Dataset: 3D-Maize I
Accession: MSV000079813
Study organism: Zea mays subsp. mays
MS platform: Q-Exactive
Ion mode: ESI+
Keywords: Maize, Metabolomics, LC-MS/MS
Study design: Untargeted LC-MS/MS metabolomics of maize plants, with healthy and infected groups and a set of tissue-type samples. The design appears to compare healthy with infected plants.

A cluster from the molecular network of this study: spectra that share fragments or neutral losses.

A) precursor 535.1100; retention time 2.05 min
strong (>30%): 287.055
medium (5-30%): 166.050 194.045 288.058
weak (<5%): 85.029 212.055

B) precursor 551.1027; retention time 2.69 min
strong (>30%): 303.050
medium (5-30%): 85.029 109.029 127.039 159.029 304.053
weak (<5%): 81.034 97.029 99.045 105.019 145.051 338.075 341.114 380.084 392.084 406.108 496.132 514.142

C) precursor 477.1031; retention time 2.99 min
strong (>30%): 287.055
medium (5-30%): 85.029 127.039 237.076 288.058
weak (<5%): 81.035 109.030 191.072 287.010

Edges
C to A: +58.007, +C2H2O2
A to B: +15.993, +O

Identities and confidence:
A: [M+H]+ of Luteolin 7-O-(6''-malonylglucoside) (C24H22O14); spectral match. O=C(O)CC(=O)OCC1OC(Oc2cc(O)c3c(=O)cc(-c4ccc(O)c(O)c4)oc3c2)C(O)C(O)C1O No standard was run, so an isomer is possible.
C: The ion is C22H21O12+.
B: Tentative: Quercetin 3-O-malonylglucoside (C24H22O15, [M+H]+), c1(=O)c(OC2OC(COC(=O)CC(=O)O)C(O)C(O)C2O)c(-c2ccc(O)c(O)c2)oc2cc(O)cc(O)c12, or a close isomer.
